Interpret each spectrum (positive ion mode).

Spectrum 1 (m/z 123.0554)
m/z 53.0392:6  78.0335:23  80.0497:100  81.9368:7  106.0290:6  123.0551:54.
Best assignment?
Level 2: Nicotinamide | C6H6N2O | [M+H]+ | N=C(O)c1cccnc1 Isomers are not excluded. Class: Organoheterocyclic compounds > Pyridines and derivatives. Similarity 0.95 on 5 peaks.
Fragment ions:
53.0392 C4H5+ (C2H2N2O lost)
78.0335 C5H4N+ (CH3NO lost)
80.0497 C5H6N+ (HNCO lost)
106.0290 C6H4NO+ (NH3 lost)
123.0551 precursor

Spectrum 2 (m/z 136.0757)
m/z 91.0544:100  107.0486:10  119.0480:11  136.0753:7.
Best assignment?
Ion formula C8H10NO+; adduct and structure open. Class: Phenols.
Fragment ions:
91.0544 C7H7+ (CH3NO lost)
107.0486 C7H7O+ (CH3N lost)
119.0480 C8H7O+ (NH3 lost)
136.0753 precursor

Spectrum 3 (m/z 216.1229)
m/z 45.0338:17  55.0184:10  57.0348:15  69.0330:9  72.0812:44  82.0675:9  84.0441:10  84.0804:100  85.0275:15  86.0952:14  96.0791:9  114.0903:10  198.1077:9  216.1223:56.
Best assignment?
Ion formula C10H18NO4+; adduct and structure open.
Fragment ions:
45.0338 C2H5O+
55.0184 C3H3O+
69.0330 C4H5O+
72.0812 C4H10N+
84.0441 C4H6NO+
84.0804 C5H10N+
85.0275 C4H5O2+
86.0952 C5H12N+
114.0903 C6H12NO+
216.1223 precursor

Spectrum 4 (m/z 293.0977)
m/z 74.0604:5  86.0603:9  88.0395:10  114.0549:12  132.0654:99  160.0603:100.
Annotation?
Putatively EDTA (C10H16N2O8, [M+H]+): O=C(O)CN(CCN(CC(=O)O)CC(=O)O)CC(=O)O. (Carboxylic acids and derivatives).
Fragment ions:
74.0604 C3H8NO+
86.0603 C4H8NO+
88.0395 C3H6NO2+
114.0549 C5H8NO2+
132.0654 C5H10NO3+
160.0603 C6H10NO4+ from *CCN(CC(=O)O)CC(=O)O

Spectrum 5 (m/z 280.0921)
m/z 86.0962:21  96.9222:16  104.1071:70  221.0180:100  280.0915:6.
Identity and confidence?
Glycero-3-phosphocholine, C8H20NO6P, [M+Na]+, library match (level 2). SMILES OC(CO)COP(=O)([O-])OCC[N+](C)(C)C. Class: Glycerophospholipids.
Fragment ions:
86.0962 C5H12N+
104.1071 C5H14NO+ choline
221.0180 C5H11NaO6P+ from *CCOP(=O)([O-])OCC(O)CO
280.0915 precursor

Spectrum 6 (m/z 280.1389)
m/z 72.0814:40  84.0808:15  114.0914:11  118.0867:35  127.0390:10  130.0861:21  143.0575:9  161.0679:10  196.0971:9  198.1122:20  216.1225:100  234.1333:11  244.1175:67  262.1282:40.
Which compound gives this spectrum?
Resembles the [M+H]+ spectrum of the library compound (CC(C)(C)C(N)C(=O)OCC(=O)C(O)C(O)C(O)CO, m/z 294.1547); the precursor differs by -CH2. 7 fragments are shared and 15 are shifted. Likely C11H21NO7, observed as [M+H]+. Suggests one CH2 fewer (demethylated form or lower homolog). The link is tentative.
Fragment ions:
72.0814 C4H10N+
84.0808 C5H10N+
114.0914 C6H12NO+
118.0867 C5H12NO2+
130.0861 C6H12NO2+
196.0971 C10H14NO3+ (CH8O4 lost)
198.1122 C10H16NO3+ (CH6O4 lost)
216.1225 C10H18NO4+ (CH2O2 + H2O lost)
234.1333 C10H20NO5+ (CH2O2 lost)
244.1175 C11H18NO5+ (2 H2O lost)
262.1282 C11H20NO6+ (H2O lost)

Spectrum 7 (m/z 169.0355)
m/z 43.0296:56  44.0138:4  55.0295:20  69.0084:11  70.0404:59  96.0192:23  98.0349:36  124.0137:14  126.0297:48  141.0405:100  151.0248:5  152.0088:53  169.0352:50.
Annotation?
Putatively Uric acid (C5H4N4O3, [M+H]+): O=c1[nH]c(=O)c2[nH]c(=O)[nH]c2[nH]1 A positional isomer or stereoisomer could give the same spectrum. Compound class: Organoheterocyclic compounds / Imidazopyrimidines. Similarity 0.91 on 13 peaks.
Fragment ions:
44.0138 CH2NO+
55.0295 C2H3N2+
69.0084 C2HN2O+
96.0192 C3H2N3O+ (C2H3NO2 lost)
98.0349 C3H4N3O+ (C2HNO2 lost)
124.0137 C4H2N3O2+ (CH3NO lost)
126.0297 C4H4N3O2+ (HNCO lost)
141.0405 C4H5N4O2+ (CO lost)
151.0248 C5H3N4O2+ (H2O lost)
169.0352 precursor

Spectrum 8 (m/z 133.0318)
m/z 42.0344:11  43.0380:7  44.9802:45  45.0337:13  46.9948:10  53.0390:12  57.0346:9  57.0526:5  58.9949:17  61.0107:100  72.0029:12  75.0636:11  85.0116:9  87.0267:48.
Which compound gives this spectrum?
Ion C5H9O2S+, likely [M+H]+ of C5H8O2S; structure open.
Structure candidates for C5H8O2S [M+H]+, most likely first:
3-methylsulfanyloxolan-2-one, CSC1CCOC1=O (0.23)
none of these (0.77)
Fragment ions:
44.9802 CHS+ (C4H8O2 lost)
45.0337 C2H5O+ (C3H4OS lost)
46.9948 CH3S+ (C4H6O2 lost)
53.0390 C4H5+ (CH4O2S lost)
58.9949 C2H3S+ (C3H6O2 lost)
61.0107 C2H5S+ (C3H4O2 lost)
87.0267 C4H7S+ (CH2O2 lost)

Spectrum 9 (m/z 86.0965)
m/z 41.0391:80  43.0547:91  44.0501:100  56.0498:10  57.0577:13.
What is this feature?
Ion formula C5H12N+; adduct and structure open.
Fragment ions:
41.0391 C3H5+ (C2H7N lost)
43.0547 C3H7+ (C2H5N lost)
44.0501 C2H6N+ (C3H6 lost)
56.0498 C3H6N+ (C2H6 lost)

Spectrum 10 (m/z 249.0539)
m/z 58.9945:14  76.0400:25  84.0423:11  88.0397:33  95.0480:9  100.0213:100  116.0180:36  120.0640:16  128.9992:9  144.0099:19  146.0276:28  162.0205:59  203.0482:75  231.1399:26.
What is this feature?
Ion C8H13N2O5S+, likely [M+H]+ of C8H12N2O5S; structure open. Class: Carboxylic acids and derivatives.
Structure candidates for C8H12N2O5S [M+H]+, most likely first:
CC1(C(=O)O)NC(C(=O)NCC(=O)O)CS1 (in silico) (0.17)
O=C(O)CNC(=O)C1CSCC(C(=O)O)N1 (in silico) (0.03)
none of these (0.80)
Fragment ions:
58.9945 C2H3S+
76.0400 C2H6NO2+
88.0397 C3H6NO2+
95.0480 C6H7O+
100.0213 C4H6NS+
128.9992 C5H5O2S+
146.0276 C5H8NO2S+
162.0205 C5H8NO3S+ (C3H5NO2 lost)
203.0482 C7H11N2O3S+ (CH2O2 lost)

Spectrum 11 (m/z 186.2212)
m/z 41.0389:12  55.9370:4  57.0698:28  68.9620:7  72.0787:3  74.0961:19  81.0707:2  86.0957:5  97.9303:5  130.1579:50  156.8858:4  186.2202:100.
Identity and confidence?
Ion formula C12H28N+; adduct and structure open. Class: Organonitrogen compounds.
Fragment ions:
41.0389 C3H5+
57.0698 C4H9+
74.0961 C4H12N+
86.0957 C5H12N+
130.1579 C8H20N+ (C4H8 lost)
186.2202 precursor

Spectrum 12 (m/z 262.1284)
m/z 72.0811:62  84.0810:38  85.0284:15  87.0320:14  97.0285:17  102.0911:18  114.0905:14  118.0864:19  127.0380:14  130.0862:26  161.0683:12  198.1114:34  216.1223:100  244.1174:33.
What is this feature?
Ion formula C11H20NO6+; adduct and structure open. Class: Carboxylic acids and derivatives. Possibly an in-source product of scan 6.
Fragment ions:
72.0811 C4H10N+
84.0810 C5H10N+
85.0284 C4H5O2+
97.0285 C5H5O2+
102.0911 C5H12NO+
114.0905 C6H12NO+
118.0864 C5H12NO2+
127.0380 C6H7O3+
130.0862 C6H12NO2+
198.1114 C10H16NO3+ (CH2O2 + H2O lost)
216.1223 C10H18NO4+ (CH2O2 lost)
244.1174 C11H18NO5+ (H2O lost)

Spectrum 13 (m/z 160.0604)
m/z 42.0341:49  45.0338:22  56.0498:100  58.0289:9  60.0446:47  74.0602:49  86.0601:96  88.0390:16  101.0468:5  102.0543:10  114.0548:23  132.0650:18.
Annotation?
Ion formula C6H10NO4+; adduct and structure open. Class: Carboxylic acids and derivatives.
Fragment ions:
42.0341 C2H4N+
45.0338 C2H5O+
56.0498 C3H6N+
58.0289 C2H4NO+
60.0446 C2H6NO+
74.0602 C3H8NO+ (C3H2O3 lost)
86.0601 C4H8NO+ (C2H2O3 lost)
88.0390 C3H6NO2+ (C3H4O2 lost)
102.0543 C4H8NO2+ (C2H2O2 lost)
114.0548 C5H8NO2+ (CH2O2 lost)
132.0650 C5H10NO3+ (CO lost)

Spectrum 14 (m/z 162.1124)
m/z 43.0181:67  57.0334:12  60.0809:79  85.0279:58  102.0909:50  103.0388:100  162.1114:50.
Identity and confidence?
Ion formula C7H16NO3+; adduct and structure open. Class: Organonitrogen compounds.
Fragment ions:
43.0181 C2H3O+
57.0334 C3H5O+
60.0809 C3H10N+
85.0279 C4H5O2+ (C3H11NO lost)
102.0909 C5H12NO+ (C2H4O2 lost)
103.0388 C4H7O3+ (C3H9N lost)
162.1114 precursor

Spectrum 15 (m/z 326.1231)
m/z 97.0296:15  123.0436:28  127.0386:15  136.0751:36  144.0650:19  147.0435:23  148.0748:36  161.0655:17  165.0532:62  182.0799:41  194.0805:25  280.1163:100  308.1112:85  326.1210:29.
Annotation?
Ion formula C15H20NO7+; adduct and structure open. Class: Carboxylic acids and derivatives.
Fragment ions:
123.0436 C7H7O2+
127.0386 C6H7O3+
136.0751 C8H10NO+
144.0650 C6H10NO3+
147.0435 C9H7O2+
148.0748 C9H10NO+
165.0532 C9H9O3+
182.0799 C9H12NO3+
194.0805 C10H12NO3+
280.1163 C14H18NO5+ (CH2O2 lost)
308.1112 C15H18NO6+ (H2O lost)
326.1210 precursor

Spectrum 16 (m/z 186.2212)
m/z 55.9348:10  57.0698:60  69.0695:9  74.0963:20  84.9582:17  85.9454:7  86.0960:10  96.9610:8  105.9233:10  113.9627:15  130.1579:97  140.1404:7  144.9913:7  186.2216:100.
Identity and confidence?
Ion formula C12H28N+; adduct and structure open. Class: Organonitrogen compounds.
Fragment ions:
57.0698 C4H9+
69.0695 C5H9+
74.0963 C4H12N+
86.0960 C5H12N+
130.1579 C8H20N+ (C4H8 lost)
186.2216 precursor

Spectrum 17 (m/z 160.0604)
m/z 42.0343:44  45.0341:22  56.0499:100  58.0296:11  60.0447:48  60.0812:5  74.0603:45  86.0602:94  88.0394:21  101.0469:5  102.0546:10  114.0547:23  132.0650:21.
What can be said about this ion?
Ion formula C6H10NO4+; adduct and structure open. Class: Carboxylic acids and derivatives.
Fragment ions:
42.0343 C2H4N+
45.0341 C2H5O+
56.0499 C3H6N+
58.0296 C2H4NO+
60.0447 C2H6NO+
60.0812 C3H10N+ (C3O4 lost)
74.0603 C3H8NO+ (C3H2O3 lost)
86.0602 C4H8NO+ (C2H2O3 lost)
88.0394 C3H6NO2+ (C3H4O2 lost)
102.0546 C4H8NO2+ (C2H2O2 lost)
114.0547 C5H8NO2+ (CH2O2 lost)
132.0650 C5H10NO3+ (CO lost)

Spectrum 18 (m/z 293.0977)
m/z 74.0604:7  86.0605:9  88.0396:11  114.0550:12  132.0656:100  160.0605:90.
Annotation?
[M+H]+, C10H16N2O8, O=C(O)CN(CCN(CC(=O)O)CC(=O)O)CC(=O)O, EDTA [level 2]. (Organic acids and derivatives / Carboxylic acids and derivatives).
Fragment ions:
74.0604 C3H8NO+
86.0605 C4H8NO+
88.0396 C3H6NO2+
114.0550 C5H8NO2+
132.0656 C5H10NO3+
160.0605 C6H10NO4+ from *CCN(CC(=O)O)CC(=O)O

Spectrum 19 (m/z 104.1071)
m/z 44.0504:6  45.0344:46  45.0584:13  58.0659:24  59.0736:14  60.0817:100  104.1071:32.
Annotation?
Choline, C5H14NO, [M]+, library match (level 2). SMILES C[N+](C)(C)CCO. Belongs to Organic nitrogen compounds > Organonitrogen compounds. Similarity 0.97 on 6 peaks.
Fragment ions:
44.0504 C2H6N+ (C3H8O lost)
45.0344 C2H5O+ (C3H9N lost)
58.0659 C3H8N+ dimethyliminium
104.1071 precursor

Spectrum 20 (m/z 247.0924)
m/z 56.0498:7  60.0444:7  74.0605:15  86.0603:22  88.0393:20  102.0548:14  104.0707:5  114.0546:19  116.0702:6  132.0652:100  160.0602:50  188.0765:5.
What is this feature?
Ion formula C9H15N2O6+; adduct and structure open. Class: Carboxylic acids and derivatives.
Structure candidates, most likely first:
O=C(O)CN(CO)CCN(CC(=O)O)CC(=O)O as [M+H-H2O]+ (0.17)
C=[N+](CCN(CC(=O)O)CC(=O)O)CC(=O)O as [M]+ (0.06)
none of these (0.77)
Fragment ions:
56.0498 C3H6N+
60.0444 C2H6NO+
74.0605 C3H8NO+
86.0603 C4H8NO+
88.0393 C3H6NO2+
102.0548 C4H8NO2+
104.0707 C4H10NO2+
114.0546 C5H8NO2+
116.0702 C5H10NO2+
132.0652 C5H10NO3+
160.0602 C6H10NO4+ (C3H5NO2 lost)

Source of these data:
Species: Homo sapiens
Mass spectrometer: 6545 Q-TOF LC/MS
Study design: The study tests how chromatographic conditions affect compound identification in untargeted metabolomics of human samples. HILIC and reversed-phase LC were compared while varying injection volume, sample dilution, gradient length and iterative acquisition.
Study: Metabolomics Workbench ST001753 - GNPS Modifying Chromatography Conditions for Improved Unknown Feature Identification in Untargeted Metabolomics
